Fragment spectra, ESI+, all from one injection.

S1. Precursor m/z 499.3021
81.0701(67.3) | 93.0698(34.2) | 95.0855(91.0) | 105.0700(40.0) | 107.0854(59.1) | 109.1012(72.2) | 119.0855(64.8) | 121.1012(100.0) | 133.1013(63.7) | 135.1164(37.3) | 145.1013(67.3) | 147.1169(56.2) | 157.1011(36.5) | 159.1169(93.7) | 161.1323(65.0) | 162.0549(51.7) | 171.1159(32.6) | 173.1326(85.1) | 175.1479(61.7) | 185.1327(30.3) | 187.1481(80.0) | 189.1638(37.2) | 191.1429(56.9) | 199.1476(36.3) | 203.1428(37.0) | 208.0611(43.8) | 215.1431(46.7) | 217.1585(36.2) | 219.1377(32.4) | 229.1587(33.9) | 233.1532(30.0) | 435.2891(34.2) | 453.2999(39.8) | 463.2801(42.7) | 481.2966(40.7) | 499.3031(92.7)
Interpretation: The ion is C30H43O6+. Likely class: Prenol lipids. Confidence 1.00. Observed at 4.4 min.
Fragment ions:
- 499.3031 = C30H43O6+ (precursor)
- 481.2966 = C30H41O5+ (H2O lost)
- 453.2999 = C29H41O4+ (CH2O2 lost)
- 435.2891 = C29H39O3+ (CH2O2 + H2O lost)
- 233.1532 = C15H21O2+
- 229.1587 = C16H21O+
- 219.1377 = C14H19O2+
- 217.1585 = C15H21O+
- 215.1431 = C15H19O+
- 203.1428 = C14H19O+
- 199.1476 = C15H19+
- 191.1429 = C13H19O+
- 189.1638 = C14H21+
- 187.1481 = C14H19+
- 185.1327 = C14H17+
- 175.1479 = C13H19+
- 173.1326 = C13H17+
- 171.1159 = C13H15+
- 161.1323 = C12H17+
- 159.1169 = C12H15+
- 157.1011 = C12H13+
- 147.1169 = C11H15+
- 145.1013 = C11H13+
- 135.1164 = C10H15+
- 119.0855 = C9H11+
- 109.1012 = C8H13+
- 107.0854 = C8H11+
- 105.0700 = C8H9+
- 95.0855 = C7H11+
- 93.0698 = C7H9+
- 81.0701 = C6H9+

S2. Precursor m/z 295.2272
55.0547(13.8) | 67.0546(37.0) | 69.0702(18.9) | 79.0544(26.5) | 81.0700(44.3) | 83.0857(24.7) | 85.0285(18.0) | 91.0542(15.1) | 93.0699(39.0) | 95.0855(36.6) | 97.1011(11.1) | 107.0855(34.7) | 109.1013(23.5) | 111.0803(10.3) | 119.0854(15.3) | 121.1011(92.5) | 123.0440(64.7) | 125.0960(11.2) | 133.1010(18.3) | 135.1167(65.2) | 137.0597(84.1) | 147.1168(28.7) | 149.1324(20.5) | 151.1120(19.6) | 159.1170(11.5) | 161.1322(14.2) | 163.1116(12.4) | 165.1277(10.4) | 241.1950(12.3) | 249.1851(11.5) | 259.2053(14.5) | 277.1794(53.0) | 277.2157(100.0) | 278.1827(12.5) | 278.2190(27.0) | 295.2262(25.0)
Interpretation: The ion is C18H31O3+. Confidence 1.00. Observed at 4.4 min.
Fragment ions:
- 295.2262 = C18H31O3+ (precursor)
- 277.2157 = C18H29O2+ (H2O lost)
- 259.2053 = C18H27O+ (2 H2O lost)
- 249.1851 = C16H25O2+ (C2H6O lost)
- 241.1950 = C18H25+ (3 H2O lost)
- 165.1277 = C11H17O+
- 163.1116 = C11H15O+
- 161.1322 = C12H17+
- 159.1170 = C12H15+
- 151.1120 = C10H15O+
- 149.1324 = C11H17+
- 147.1168 = C11H15+
- 137.0597 = C8H9O2+
- 135.1167 = C10H15+
- 125.0960 = C8H13O+
- 123.0440 = C7H7O2+
- 119.0854 = C9H11+
- 111.0803 = C7H11O+
- 109.1013 = C8H13+
- 107.0855 = C8H11+
- 97.1011 = C7H13+
- 95.0855 = C7H11+
- 93.0699 = C7H9+
- 91.0542 = C7H7+
- 85.0285 = C4H5O2+
- 83.0857 = C6H11+
- 81.0700 = C6H9+
- 79.0544 = C6H7+
- 69.0702 = C5H9+
- 67.0546 = C5H7+
- 55.0547 = C4H7+

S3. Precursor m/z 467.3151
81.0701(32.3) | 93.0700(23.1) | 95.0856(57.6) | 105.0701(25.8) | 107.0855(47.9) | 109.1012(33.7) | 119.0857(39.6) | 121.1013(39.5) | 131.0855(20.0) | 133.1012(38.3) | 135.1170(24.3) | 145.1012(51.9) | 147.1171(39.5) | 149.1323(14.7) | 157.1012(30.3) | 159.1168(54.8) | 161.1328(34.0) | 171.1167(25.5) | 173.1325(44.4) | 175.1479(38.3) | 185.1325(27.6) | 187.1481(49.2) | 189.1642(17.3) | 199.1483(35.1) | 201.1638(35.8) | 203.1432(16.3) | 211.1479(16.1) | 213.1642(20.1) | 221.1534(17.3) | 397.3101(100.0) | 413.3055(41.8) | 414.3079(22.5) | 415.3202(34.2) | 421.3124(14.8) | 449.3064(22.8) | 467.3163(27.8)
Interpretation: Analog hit: Asiatic Acid | CC1CCC2(C(=O)O)CCC3(C)C(=CCC4C5(C)CC(O)C(O)C(C)(CO)C5CCC43C)C2C1C | [M+H-H2O]+ | delta -4.0313 | -H4. That gives C30H43O4+. Treat the relationship as a lead only. Observed at 4.4 min.
Fragment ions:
- 467.3163 = C30H43O4+ (precursor)
- 449.3064 = C30H41O3+ (H2O lost)
- 421.3124 = C29H41O2+ (CH2O2 lost)
- 213.1642 = C16H21+
- 211.1479 = C16H19+
- 201.1638 = C15H21+
- 199.1483 = C15H19+
- 189.1642 = C14H21+
- 187.1481 = C14H19+
- 185.1325 = C14H17+
- 175.1479 = C13H19+
- 173.1325 = C13H17+
- 171.1167 = C13H15+
- 161.1328 = C12H17+
- 159.1168 = C12H15+
- 157.1012 = C12H13+
- 149.1323 = C11H17+
- 147.1171 = C11H15+
- 145.1012 = C11H13+
- 135.1170 = C10H15+
- 131.0855 = C10H11+
- 119.0857 = C9H11+
- 109.1012 = C8H13+
- 107.0855 = C8H11+
- 105.0701 = C8H9+
- 95.0856 = C7H11+
- 93.0700 = C7H9+
- 81.0701 = C6H9+

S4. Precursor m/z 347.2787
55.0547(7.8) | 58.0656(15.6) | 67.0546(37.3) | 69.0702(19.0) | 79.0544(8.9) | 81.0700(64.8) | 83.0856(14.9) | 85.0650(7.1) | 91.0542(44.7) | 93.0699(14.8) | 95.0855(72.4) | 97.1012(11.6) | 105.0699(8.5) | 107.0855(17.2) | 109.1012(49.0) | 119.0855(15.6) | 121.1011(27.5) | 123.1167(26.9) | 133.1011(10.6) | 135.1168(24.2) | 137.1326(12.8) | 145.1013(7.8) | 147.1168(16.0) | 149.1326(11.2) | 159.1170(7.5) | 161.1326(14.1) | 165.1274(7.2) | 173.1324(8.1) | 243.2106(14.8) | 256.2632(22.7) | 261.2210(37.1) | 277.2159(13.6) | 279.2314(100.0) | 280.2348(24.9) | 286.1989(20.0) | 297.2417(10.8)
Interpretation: Ion C19H39O5+, likely [M+H]+ of C19H38O5; structure open. Likely class: Fatty Acyls. Confidence 0.97. Observed at 4.4 min.
Fragment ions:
- 297.2417 = C18H33O3+ (CH6O2 lost)
- 279.2314 = C18H31O2+ (CH8O3 lost)
- 277.2159 = C18H29O2+ (CH10O3 lost)
- 261.2210 = C18H29O+ (CH10O4 lost)
- 243.2106 = C18H27+
- 173.1324 = C13H17+
- 165.1274 = C11H17O+
- 161.1326 = C12H17+
- 159.1170 = C12H15+
- 149.1326 = C11H17+
- 147.1168 = C11H15+
- 145.1013 = C11H13+
- 137.1326 = C10H17+
- 135.1168 = C10H15+
- 123.1167 = C9H15+
- 119.0855 = C9H11+
- 109.1012 = C8H13+
- 107.0855 = C8H11+
- 105.0699 = C8H9+
- 97.1012 = C7H13+
- 95.0855 = C7H11+
- 93.0699 = C7H9+
- 91.0542 = C7H7+
- 85.0650 = C5H9O+
- 83.0856 = C6H11+
- 81.0700 = C6H9+
- 79.0544 = C6H7+
- 69.0702 = C5H9+
- 67.0546 = C5H7+
- 55.0547 = C4H7+
Chance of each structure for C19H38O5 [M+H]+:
- methyl 9,10,18-trihydroxyoctadecanoate, COC(=O)CCCCCCCC(O)C(O)CCCCCCCCO 0.04
- 9,18-dihydroxy-10-methoxyoctadecanoic acid, COC(CCCCCCCCO)C(O)CCCCCCCC(=O)O 0.04
- 10,18-dihydroxy-9-methoxyoctadecanoic acid, COC(CCCCCCCC(=O)O)C(O)CCCCCCCCO 0.04
- none of these 0.88

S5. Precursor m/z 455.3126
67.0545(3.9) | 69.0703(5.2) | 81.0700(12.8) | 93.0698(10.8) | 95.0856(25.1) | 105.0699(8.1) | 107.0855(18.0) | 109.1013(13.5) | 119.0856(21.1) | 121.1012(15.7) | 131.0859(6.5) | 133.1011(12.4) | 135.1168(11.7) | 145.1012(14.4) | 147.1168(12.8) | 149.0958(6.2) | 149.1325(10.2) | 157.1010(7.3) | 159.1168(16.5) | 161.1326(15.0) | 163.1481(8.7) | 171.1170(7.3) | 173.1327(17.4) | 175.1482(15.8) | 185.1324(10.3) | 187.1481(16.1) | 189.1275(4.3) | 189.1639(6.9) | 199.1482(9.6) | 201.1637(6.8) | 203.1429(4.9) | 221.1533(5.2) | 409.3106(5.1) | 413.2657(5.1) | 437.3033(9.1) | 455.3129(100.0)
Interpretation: Level 3: related to the [M+H-H2O]+ ion of Asiatic Acid, CC1CCC2(C(=O)O)CCC3(C)C(=CCC4C5(C)CC(O)C(O)C(C)(CO)C5CCC43C)C2C1C, with -CH4 (-16.0313 Da). Ion formula C29H43O4+. The formula is firmer than the structure. Observed at 4.4 min.
Fragment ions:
- 455.3129 = C29H43O4+ (precursor)
- 437.3033 = C29H41O3+ (H2O lost)
- 409.3106 = C28H41O2+ (CH2O2 lost)
- 203.1429 = C14H19O+
- 201.1637 = C15H21+
- 199.1482 = C15H19+
- 189.1639 = C14H21+
- 189.1275 = C13H17O+
- 187.1481 = C14H19+
- 185.1324 = C14H17+
- 175.1482 = C13H19+
- 173.1327 = C13H17+
- 171.1170 = C13H15+
- 163.1481 = C12H19+
- 161.1326 = C12H17+
- 159.1168 = C12H15+
- 157.1010 = C12H13+
- 149.1325 = C11H17+
- 147.1168 = C11H15+
- 145.1012 = C11H13+
- 135.1168 = C10H15+
- 131.0859 = C10H11+
- 119.0856 = C9H11+
- 109.1013 = C8H13+
- 107.0855 = C8H11+
- 105.0699 = C8H9+
- 95.0856 = C7H11+
- 93.0698 = C7H9+
- 81.0700 = C6H9+
- 69.0703 = C5H9+
- 67.0545 = C5H7+

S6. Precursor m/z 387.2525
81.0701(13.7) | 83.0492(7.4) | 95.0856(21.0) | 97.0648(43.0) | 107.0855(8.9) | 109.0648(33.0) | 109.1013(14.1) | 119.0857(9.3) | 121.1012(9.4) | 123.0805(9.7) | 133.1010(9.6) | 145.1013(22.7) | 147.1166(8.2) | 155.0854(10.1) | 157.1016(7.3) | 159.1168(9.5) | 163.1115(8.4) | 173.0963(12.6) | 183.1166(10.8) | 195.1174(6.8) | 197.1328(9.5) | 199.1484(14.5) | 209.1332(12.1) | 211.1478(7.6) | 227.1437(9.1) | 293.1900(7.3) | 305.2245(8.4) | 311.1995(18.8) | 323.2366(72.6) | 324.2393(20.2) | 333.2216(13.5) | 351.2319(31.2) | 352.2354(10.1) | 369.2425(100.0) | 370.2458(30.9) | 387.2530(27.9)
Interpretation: The ion is C24H35O4+. Likely class: Steroids and steroid derivatives. Confidence 1.00. Observed at 4.4 min.
Fragment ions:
- 387.2530 = C24H35O4+ (precursor)
- 369.2425 = C24H33O3+ (H2O lost)
- 351.2319 = C24H31O2+ (2 H2O lost)
- 333.2216 = C24H29O+ (3 H2O lost)
- 323.2366 = C23H31O+ (CH2O2 + H2O lost)
- 311.1995 = C21H27O2+ (C3H8O2 lost)
- 305.2245 = C23H29+ (CH6O4 lost)
- 293.1900 = C21H25O+ (C3H10O3 lost)
- 227.1437 = C16H19O+
- 211.1478 = C16H19+
- 209.1332 = C16H17+
- 199.1484 = C15H19+
- 197.1328 = C15H17+
- 195.1174 = C15H15+
- 183.1166 = C14H15+
- 173.0963 = C12H13O+
- 163.1115 = C11H15O+
- 159.1168 = C12H15+
- 157.1016 = C12H13+
- 155.0854 = C12H11+
- 147.1166 = C11H15+
- 145.1013 = C11H13+
- 123.0805 = C8H11O+
- 119.0857 = C9H11+
- 109.1013 = C8H13+
- 109.0648 = C7H9O+
- 107.0855 = C8H11+
- 97.0648 = C6H9O+
- 95.0856 = C7H11+
- 83.0492 = C5H7O+
- 81.0701 = C6H9+

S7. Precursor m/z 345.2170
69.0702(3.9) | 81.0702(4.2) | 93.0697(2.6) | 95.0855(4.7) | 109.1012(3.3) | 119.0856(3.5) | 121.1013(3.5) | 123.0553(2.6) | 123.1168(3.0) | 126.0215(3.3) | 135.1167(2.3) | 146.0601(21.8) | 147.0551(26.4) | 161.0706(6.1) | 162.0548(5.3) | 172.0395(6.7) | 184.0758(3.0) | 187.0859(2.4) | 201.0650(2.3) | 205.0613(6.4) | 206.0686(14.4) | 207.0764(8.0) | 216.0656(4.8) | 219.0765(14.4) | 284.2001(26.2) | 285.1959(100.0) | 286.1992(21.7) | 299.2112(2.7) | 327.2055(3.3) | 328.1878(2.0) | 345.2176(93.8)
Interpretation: Ion C20H29N2O3+, likely [M+H]+ of C20H28N2O3; structure open. Confidence 0.86. Observed at 4.4 min.
Fragment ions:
- 345.2176 = C20H29N2O3+ (precursor)
- 285.1959 = C18H25N2O+ (C2H4O2 lost)
- 284.2001 = C19H26NO+ (CH3NO2 lost)
- 219.0765 = C11H11N2O3+
- 216.0656 = C12H10NO3+
- 207.0764 = C10H11N2O3+
- 206.0686 = C10H10N2O3+•
- 205.0613 = C10H9N2O3+
- 172.0395 = C10H6NO2+
- 162.0548 = C9H8NO2+
- 161.0706 = C9H9N2O+
- 147.0551 = C8H7N2O+
- 146.0601 = C9H8NO+
- 95.0855 = C7H11+
- 81.0702 = C6H9+

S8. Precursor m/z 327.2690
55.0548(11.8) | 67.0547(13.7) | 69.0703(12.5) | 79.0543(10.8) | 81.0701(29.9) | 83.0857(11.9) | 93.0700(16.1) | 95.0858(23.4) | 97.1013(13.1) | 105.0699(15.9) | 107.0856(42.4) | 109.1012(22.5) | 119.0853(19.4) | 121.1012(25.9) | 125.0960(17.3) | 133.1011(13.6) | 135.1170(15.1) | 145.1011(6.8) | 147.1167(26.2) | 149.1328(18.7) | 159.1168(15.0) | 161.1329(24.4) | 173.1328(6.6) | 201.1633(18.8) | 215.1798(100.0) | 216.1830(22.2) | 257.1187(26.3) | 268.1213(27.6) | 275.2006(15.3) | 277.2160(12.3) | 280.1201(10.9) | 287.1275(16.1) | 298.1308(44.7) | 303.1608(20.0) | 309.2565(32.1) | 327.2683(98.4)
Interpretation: The ion is C23H35O+. Confidence 0.99. Observed at 4.5 min.
Fragment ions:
- 327.2683 = C23H35O+ (precursor)
- 309.2565 = C23H33+ (H2O lost)
- 215.1798 = C16H23+
- 201.1633 = C15H21+
- 173.1328 = C13H17+
- 161.1329 = C12H17+
- 159.1168 = C12H15+
- 149.1328 = C11H17+
- 147.1167 = C11H15+
- 145.1011 = C11H13+
- 135.1170 = C10H15+
- 125.0960 = C8H13O+
- 119.0853 = C9H11+
- 109.1012 = C8H13+
- 107.0856 = C8H11+
- 105.0699 = C8H9+
- 97.1013 = C7H13+
- 95.0858 = C7H11+
- 93.0700 = C7H9+
- 83.0857 = C6H11+
- 81.0701 = C6H9+
- 79.0543 = C6H7+
- 69.0703 = C5H9+
- 67.0547 = C5H7+
- 55.0548 = C4H7+

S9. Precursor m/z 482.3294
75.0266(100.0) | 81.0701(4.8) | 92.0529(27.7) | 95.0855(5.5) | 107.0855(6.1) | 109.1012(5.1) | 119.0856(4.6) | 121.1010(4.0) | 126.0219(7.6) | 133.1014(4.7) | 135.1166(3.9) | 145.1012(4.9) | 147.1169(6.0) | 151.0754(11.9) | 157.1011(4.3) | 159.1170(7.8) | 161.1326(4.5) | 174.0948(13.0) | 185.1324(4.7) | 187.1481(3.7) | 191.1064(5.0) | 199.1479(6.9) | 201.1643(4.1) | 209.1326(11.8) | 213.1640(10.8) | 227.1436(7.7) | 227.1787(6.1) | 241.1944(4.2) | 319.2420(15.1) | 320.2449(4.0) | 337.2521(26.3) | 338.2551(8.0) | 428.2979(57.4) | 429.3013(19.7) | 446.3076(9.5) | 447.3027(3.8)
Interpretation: Ion C27H48NO4S+, likely [M+H]+ of C27H47NO4S; structure open. Likely class: Steroids and steroid derivatives. Confidence 0.96. Observed at 4.5 min.
Fragment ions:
- 446.3076 = C27H44NO2S+ (2 H2O lost)
- 428.2979 = C27H42NOS+ (3 H2O lost)
- 337.2521 = C24H33O+
- 319.2420 = C24H31+
- 241.1944 = C18H25+
- 227.1787 = C17H23+
- 227.1436 = C16H19O+
- 213.1640 = C16H21+
- 209.1326 = C16H17+
- 201.1643 = C15H21+
- 199.1479 = C15H19+
- 191.1064 = C12H15O2+
- 185.1324 = C14H17+
- 174.0948 = C8H16NOS+
- 161.1326 = C12H17+
- 159.1170 = C12H15+
- 157.1011 = C12H13+
- 151.0754 = C9H11O2+
- 147.1169 = C11H15+
- 145.1012 = C11H13+
- 126.0219 = C2H8NO3S+
- 119.0856 = C9H11+
- 109.1012 = C8H13+
- 107.0855 = C8H11+
- 95.0855 = C7H11+
- 92.0529 = C3H10NS+
- 81.0701 = C6H9+
- 75.0266 = C3H7S+
Chance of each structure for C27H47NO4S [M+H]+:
- CSCCNC(=O)CCC(C)C1CCC2C3C(O)CC4CC(O)CCC4(C)C3CC(O)C12C 0.45
- CSCCNC(=O)CCC(C)C1CCC2C3C(O)C(O)C4CC(O)CCC4(C)C3CCC12C 0.14
- CSCCNC(=O)CCC(C)C1C(O)CC2C3C(O)CC4CC(O)CCC4(C)C3CCC21C (in silico) 0.03
- none of these 0.38

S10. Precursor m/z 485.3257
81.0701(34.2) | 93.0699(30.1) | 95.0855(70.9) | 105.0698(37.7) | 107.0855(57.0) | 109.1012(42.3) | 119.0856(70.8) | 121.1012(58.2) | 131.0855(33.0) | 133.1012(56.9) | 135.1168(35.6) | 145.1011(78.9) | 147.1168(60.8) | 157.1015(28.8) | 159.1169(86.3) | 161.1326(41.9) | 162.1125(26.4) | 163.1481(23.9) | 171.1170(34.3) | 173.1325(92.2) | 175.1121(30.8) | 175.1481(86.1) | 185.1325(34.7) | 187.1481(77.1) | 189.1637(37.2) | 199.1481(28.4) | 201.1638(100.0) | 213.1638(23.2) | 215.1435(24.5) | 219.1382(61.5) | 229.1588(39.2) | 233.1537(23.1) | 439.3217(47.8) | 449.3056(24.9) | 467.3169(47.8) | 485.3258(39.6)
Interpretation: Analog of ilexgeninA (CC1CCC2(C(=O)O)CCC3(C)C(=CCC4C5(C)CCC(O)C(C)(C(=O)O)C5CCC43C)C2C1(C)O); mass difference -18.0106, -H2O. Ion formula C30H45O5+. Suggests water lost: an anhydro form, or an in-source dehydration ion of the same compound. Treat the relationship as a lead only. Observed at 4.5 min.
Fragment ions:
- 485.3258 = C30H45O5+ (precursor)
- 467.3169 = C30H43O4+ (H2O lost)
- 449.3056 = C30H41O3+ (2 H2O lost)
- 439.3217 = C29H43O3+ (CH2O2 lost)
- 229.1588 = C16H21O+
- 219.1382 = C14H19O2+
- 213.1638 = C16H21+
- 201.1638 = C15H21+
- 199.1481 = C15H19+
- 189.1637 = C14H21+
- 187.1481 = C14H19+
- 185.1325 = C14H17+
- 175.1481 = C13H19+
- 175.1121 = C12H15O+
- 173.1325 = C13H17+
- 171.1170 = C13H15+
- 163.1481 = C12H19+
- 161.1326 = C12H17+
- 159.1169 = C12H15+
- 157.1015 = C12H13+
- 147.1168 = C11H15+
- 145.1011 = C11H13+
- 135.1168 = C10H15+
- 131.0855 = C10H11+
- 119.0856 = C9H11+
- 109.1012 = C8H13+
- 107.0855 = C8H11+
- 105.0698 = C8H9+
- 95.0855 = C7H11+
- 93.0699 = C7H9+
- 81.0701 = C6H9+

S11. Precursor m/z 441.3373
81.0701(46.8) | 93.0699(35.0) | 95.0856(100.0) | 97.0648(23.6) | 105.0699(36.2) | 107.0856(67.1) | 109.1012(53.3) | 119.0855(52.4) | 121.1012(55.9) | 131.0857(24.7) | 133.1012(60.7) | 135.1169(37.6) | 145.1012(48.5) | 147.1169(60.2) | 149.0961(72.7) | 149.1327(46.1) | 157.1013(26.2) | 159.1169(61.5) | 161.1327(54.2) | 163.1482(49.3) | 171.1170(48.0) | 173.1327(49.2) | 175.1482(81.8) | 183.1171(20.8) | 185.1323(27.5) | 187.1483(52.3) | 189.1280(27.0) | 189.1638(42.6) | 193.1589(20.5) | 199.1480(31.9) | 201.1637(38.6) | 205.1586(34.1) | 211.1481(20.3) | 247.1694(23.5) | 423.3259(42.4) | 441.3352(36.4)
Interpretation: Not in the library, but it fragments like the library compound (CC(=CCCC(C)C1CCC2(C)C3=CCC4C(C)(C)C(=O)CCC4(C)C3CCC12C)C(=O)O) offset by -14.0157 = -CH2. Ion C29H45O3+, neutral C29H44O3. The link is tentative. Observed at 4.5 min.
Fragment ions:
- 441.3352 = C29H45O3+ (precursor)
- 423.3259 = C29H43O2+ (H2O lost)
- 247.1694 = C16H23O2+
- 205.1586 = C14H21O+
- 201.1637 = C15H21+
- 199.1480 = C15H19+
- 193.1589 = C13H21O+
- 189.1638 = C14H21+
- 187.1483 = C14H19+
- 185.1323 = C14H17+
- 175.1482 = C13H19+
- 173.1327 = C13H17+
- 171.1170 = C13H15+
- 163.1482 = C12H19+
- 161.1327 = C12H17+
- 159.1169 = C12H15+
- 157.1013 = C12H13+
- 149.1327 = C11H17+
- 149.0961 = C10H13O+
- 147.1169 = C11H15+
- 145.1012 = C11H13+
- 135.1169 = C10H15+
- 131.0857 = C10H11+
- 119.0855 = C9H11+
- 109.1012 = C8H13+
- 107.0856 = C8H11+
- 105.0699 = C8H9+
- 97.0648 = C6H9O+
- 95.0856 = C7H11+
- 93.0699 = C7H9+
- 81.0701 = C6H9+

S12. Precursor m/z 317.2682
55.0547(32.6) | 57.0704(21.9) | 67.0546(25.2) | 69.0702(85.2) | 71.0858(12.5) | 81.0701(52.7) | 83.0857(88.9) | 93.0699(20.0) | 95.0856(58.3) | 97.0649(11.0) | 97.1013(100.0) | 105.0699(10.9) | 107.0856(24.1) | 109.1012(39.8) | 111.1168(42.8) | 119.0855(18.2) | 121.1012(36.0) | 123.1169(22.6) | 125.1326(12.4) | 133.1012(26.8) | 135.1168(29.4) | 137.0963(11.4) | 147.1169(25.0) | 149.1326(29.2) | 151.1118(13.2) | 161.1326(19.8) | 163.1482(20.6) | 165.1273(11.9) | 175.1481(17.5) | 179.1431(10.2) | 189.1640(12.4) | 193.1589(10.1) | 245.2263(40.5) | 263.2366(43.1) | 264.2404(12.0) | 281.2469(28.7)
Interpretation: Level 3: related to the [M+H]+ ion of 8-hydroxy-8-(3-octyloxiran-2-yl)octanoic acid, CCCCCCCCC1OC1C(O)CCCCCCC(=O)O, with +H2 (+2.0157 Da). Likely C18H36O4, observed as [M+H]+. The scaffold is a hypothesis. Observed at 4.5 min.
Fragment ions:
- 281.2469 = C18H33O2+ (2 H2O lost)
- 263.2366 = C18H31O+ (3 H2O lost)
- 245.2263 = C18H29+ (H8O4 lost)
- 165.1273 = C11H17O+
- 163.1482 = C12H19+
- 161.1326 = C12H17+
- 151.1118 = C10H15O+
- 149.1326 = C11H17+
- 147.1169 = C11H15+
- 137.0963 = C9H13O+
- 135.1168 = C10H15+
- 125.1326 = C9H17+
- 123.1169 = C9H15+
- 119.0855 = C9H11+
- 111.1168 = C8H15+
- 109.1012 = C8H13+
- 107.0856 = C8H11+
- 105.0699 = C8H9+
- 97.1013 = C7H13+
- 97.0649 = C6H9O+
- 95.0856 = C7H11+
- 93.0699 = C7H9+
- 83.0857 = C6H11+
- 81.0701 = C6H9+

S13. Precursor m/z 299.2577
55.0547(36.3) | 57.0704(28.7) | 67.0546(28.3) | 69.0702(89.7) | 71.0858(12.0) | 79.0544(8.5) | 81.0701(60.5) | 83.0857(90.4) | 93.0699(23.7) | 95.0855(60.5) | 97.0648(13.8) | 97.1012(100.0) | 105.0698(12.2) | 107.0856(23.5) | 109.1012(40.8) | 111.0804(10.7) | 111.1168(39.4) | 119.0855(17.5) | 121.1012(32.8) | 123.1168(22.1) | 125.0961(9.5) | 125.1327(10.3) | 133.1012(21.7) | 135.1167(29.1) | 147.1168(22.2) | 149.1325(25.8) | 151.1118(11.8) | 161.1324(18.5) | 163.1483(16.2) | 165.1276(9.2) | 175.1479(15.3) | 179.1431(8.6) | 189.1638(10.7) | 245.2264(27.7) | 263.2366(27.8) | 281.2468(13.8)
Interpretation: The ion is C18H35O3+. Confidence 1.00. Observed at 4.5 min.
Fragment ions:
- 281.2468 = C18H33O2+ (H2O lost)
- 263.2366 = C18H31O+ (2 H2O lost)
- 245.2264 = C18H29+ (3 H2O lost)
- 163.1483 = C12H19+
- 161.1324 = C12H17+
- 151.1118 = C10H15O+
- 149.1325 = C11H17+
- 147.1168 = C11H15+
- 135.1167 = C10H15+
- 125.1327 = C9H17+
- 125.0961 = C8H13O+
- 123.1168 = C9H15+
- 119.0855 = C9H11+
- 111.1168 = C8H15+
- 111.0804 = C7H11O+
- 109.1012 = C8H13+
- 107.0856 = C8H11+
- 105.0698 = C8H9+
- 97.1012 = C7H13+
- 97.0648 = C6H9O+
- 95.0855 = C7H11+
- 93.0699 = C7H9+
- 83.0857 = C6H11+
- 81.0701 = C6H9+
- 79.0544 = C6H7+
- 71.0858 = C5H11+
- 69.0702 = C5H9+
- 67.0546 = C5H7+
- 57.0704 = C4H9+
- 55.0547 = C4H7+

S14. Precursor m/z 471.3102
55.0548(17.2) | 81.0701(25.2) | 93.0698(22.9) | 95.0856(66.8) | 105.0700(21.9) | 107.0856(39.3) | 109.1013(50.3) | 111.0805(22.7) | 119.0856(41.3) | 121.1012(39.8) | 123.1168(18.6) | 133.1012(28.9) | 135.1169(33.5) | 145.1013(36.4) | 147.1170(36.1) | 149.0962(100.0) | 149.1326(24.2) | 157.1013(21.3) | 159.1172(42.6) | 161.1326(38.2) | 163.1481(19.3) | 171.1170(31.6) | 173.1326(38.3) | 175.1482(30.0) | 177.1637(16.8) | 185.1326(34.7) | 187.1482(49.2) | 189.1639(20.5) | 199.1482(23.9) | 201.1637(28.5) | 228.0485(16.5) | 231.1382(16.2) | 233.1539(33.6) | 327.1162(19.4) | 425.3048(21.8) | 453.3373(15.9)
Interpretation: The ion is C29H43O5+. Confidence 0.98. Observed at 4.5 min.
Fragment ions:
- 425.3048 = C28H41O3+ (CH2O2 lost)
- 233.1539 = C15H21O2+
- 231.1382 = C15H19O2+
- 201.1637 = C15H21+
- 199.1482 = C15H19+
- 189.1639 = C14H21+
- 187.1482 = C14H19+
- 185.1326 = C14H17+
- 177.1637 = C13H21+
- 175.1482 = C13H19+
- 173.1326 = C13H17+
- 171.1170 = C13H15+
- 163.1481 = C12H19+
- 161.1326 = C12H17+
- 159.1172 = C12H15+
- 157.1013 = C12H13+
- 149.1326 = C11H17+
- 149.0962 = C10H13O+
- 147.1170 = C11H15+
- 145.1013 = C11H13+
- 135.1169 = C10H15+
- 123.1168 = C9H15+
- 119.0856 = C9H11+
- 111.0805 = C7H11O+
- 109.1013 = C8H13+
- 107.0856 = C8H11+
- 105.0700 = C8H9+
- 95.0856 = C7H11+
- 93.0698 = C7H9+
- 81.0701 = C6H9+
- 55.0548 = C4H7+

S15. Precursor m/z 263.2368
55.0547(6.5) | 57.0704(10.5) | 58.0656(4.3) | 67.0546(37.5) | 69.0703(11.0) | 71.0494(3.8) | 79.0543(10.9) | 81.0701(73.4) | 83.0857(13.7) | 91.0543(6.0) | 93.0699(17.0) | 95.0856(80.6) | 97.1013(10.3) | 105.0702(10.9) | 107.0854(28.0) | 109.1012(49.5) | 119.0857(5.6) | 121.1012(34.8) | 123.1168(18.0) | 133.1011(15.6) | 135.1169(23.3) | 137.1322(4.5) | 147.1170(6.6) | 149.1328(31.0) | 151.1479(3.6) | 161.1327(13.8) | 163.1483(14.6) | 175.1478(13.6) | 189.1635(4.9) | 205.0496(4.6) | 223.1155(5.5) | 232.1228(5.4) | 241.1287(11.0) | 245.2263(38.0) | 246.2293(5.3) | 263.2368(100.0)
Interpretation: The ion is C18H31O+. Likely class: Fatty Acyls. Confidence 1.00. Observed at 4.5 min.
Fragment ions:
- 263.2368 = C18H31O+ (precursor)
- 245.2263 = C18H29+ (H2O lost)
- 189.1635 = C14H21+ (C4H10O lost)
- 175.1478 = C13H19+ (C5H12O lost)
- 163.1483 = C12H19+
- 161.1327 = C12H17+
- 151.1479 = C11H19+
- 149.1328 = C11H17+
- 147.1170 = C11H15+
- 137.1322 = C10H17+
- 135.1169 = C10H15+
- 123.1168 = C9H15+
- 119.0857 = C9H11+
- 109.1012 = C8H13+
- 107.0854 = C8H11+
- 105.0702 = C8H9+
- 97.1013 = C7H13+
- 95.0856 = C7H11+
- 93.0699 = C7H9+
- 91.0543 = C7H7+
- 83.0857 = C6H11+
- 81.0701 = C6H9+
- 79.0543 = C6H7+
- 71.0494 = C4H7O+
- 69.0703 = C5H9+
- 67.0546 = C5H7+
- 57.0704 = C4H9+
- 55.0547 = C4H7+

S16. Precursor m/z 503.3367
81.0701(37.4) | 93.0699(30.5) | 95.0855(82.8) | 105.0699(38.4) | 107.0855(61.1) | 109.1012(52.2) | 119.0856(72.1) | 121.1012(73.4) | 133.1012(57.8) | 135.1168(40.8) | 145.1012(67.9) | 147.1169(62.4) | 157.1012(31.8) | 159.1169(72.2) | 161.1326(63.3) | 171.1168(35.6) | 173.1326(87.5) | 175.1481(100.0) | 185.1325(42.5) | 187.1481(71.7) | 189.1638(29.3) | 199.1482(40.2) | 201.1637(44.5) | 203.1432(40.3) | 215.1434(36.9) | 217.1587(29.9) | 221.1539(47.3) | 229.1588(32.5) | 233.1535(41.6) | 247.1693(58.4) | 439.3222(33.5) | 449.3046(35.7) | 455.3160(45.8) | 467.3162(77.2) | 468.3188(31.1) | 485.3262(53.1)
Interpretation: C30H46O6, [M+H]+: ilexgeninA or an isomer (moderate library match). CC1CCC2(C(=O)O)CCC3(C)C(=CCC4C5(C)CCC(O)C(C)(C(=O)O)C5CCC43C)C2C1(C)O. Belongs to Prenol lipids. Observed at 4.5 min.
Fragment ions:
- 485.3262 = C30H45O5+ (H2O lost)
- 467.3162 = C30H43O4+ (2 H2O lost)
- 439.3222 = C29H43O3+ (CH2O2 + H2O lost)
- 247.1693 = C16H23O2+
- 221.1539 = C14H21O2+
- 201.1637 = C15H21+
- 199.1482 = C15H19+
- 189.1638 = C14H21+
- 187.1481 = C14H19+
- 185.1325 = C14H17+
- 175.1481 = C13H19+
- 173.1326 = C13H17+
- 171.1168 = C13H15+
- 161.1326 = C12H17+
- 159.1169 = C12H15+
- 157.1012 = C12H13+
- 147.1169 = C11H15+
- 145.1012 = C11H13+
- 135.1168 = C10H15+
- 119.0856 = C9H11+
- 109.1012 = C8H13+
- 107.0855 = C8H11+
- 105.0699 = C8H9+
- 95.0855 = C7H11+
- 93.0699 = C7H9+
- 81.0701 = C6H9+

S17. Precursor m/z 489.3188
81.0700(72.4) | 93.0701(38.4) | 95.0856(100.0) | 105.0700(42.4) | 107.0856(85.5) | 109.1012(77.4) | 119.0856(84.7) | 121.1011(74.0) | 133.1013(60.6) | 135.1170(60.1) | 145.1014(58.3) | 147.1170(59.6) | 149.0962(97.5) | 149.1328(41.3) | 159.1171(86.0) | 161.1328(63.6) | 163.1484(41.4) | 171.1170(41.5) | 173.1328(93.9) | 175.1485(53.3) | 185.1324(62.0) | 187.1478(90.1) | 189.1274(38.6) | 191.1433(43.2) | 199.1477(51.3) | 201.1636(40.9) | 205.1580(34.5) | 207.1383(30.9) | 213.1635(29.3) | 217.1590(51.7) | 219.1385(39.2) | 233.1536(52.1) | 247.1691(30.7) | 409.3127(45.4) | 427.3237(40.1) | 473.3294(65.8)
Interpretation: The ion is C29H45O6+. This ion alone may not settle the call. Confidence 0.92. Observed at 4.5 min.
Fragment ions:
- 247.1691 = C16H23O2+
- 233.1536 = C15H21O2+
- 219.1385 = C14H19O2+
- 217.1590 = C15H21O+
- 213.1635 = C16H21+
- 207.1383 = C13H19O2+
- 205.1580 = C14H21O+
- 201.1636 = C15H21+
- 199.1477 = C15H19+
- 191.1433 = C13H19O+
- 189.1274 = C13H17O+
- 187.1478 = C14H19+
- 185.1324 = C14H17+
- 175.1485 = C13H19+
- 173.1328 = C13H17+
- 171.1170 = C13H15+
- 163.1484 = C12H19+
- 161.1328 = C12H17+
- 159.1171 = C12H15+
- 149.1328 = C11H17+
- 149.0962 = C10H13O+
- 147.1170 = C11H15+
- 145.1014 = C11H13+
- 135.1170 = C10H15+
- 119.0856 = C9H11+
- 109.1012 = C8H13+
- 107.0856 = C8H11+
- 105.0700 = C8H9+
- 95.0856 = C7H11+
- 93.0701 = C7H9+
- 81.0700 = C6H9+

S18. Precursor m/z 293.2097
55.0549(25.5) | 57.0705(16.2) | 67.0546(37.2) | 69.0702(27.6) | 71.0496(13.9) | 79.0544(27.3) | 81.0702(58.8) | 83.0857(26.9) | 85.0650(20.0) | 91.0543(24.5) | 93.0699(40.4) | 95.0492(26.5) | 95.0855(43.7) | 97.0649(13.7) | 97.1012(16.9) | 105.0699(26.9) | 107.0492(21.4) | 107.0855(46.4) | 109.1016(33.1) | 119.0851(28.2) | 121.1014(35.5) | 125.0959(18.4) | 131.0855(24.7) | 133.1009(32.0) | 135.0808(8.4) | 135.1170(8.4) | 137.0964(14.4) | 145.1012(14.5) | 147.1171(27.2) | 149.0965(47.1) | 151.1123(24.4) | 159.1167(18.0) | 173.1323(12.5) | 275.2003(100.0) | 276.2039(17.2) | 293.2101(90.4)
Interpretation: The ion is C18H29O3+. Likely class: Fatty Acyls. Confidence 1.00. Observed at 4.5 min.
Fragment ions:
- 293.2101 = C18H29O3+ (precursor)
- 275.2003 = C18H27O2+ (H2O lost)
- 173.1323 = C13H17+
- 159.1167 = C12H15+
- 151.1123 = C10H15O+
- 149.0965 = C10H13O+
- 147.1171 = C11H15+
- 145.1012 = C11H13+
- 137.0964 = C9H13O+
- 135.1170 = C10H15+
- 135.0808 = C9H11O+
- 131.0855 = C10H11+
- 125.0959 = C8H13O+
- 119.0851 = C9H11+
- 109.1016 = C8H13+
- 107.0855 = C8H11+
- 107.0492 = C7H7O+
- 105.0699 = C8H9+
- 97.1012 = C7H13+
- 97.0649 = C6H9O+
- 95.0855 = C7H11+
- 95.0492 = C6H7O+
- 93.0699 = C7H9+
- 91.0543 = C7H7+
- 85.0650 = C5H9O+
- 83.0857 = C6H11+
- 81.0702 = C6H9+
- 79.0544 = C6H7+
- 71.0496 = C4H7O+
- 69.0702 = C5H9+
- 67.0546 = C5H7+
- 57.0705 = C4H9+
- 55.0549 = C4H7+

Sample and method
Sample origin: Mus musculus
Instrument: Q Exactive
Study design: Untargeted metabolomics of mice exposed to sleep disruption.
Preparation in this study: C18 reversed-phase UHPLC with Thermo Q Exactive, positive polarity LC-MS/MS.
Strain: C57BL/6N
Treatment: sleep disruption (group not specified)
Method: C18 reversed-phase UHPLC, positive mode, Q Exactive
Project: ONR MouseStudy
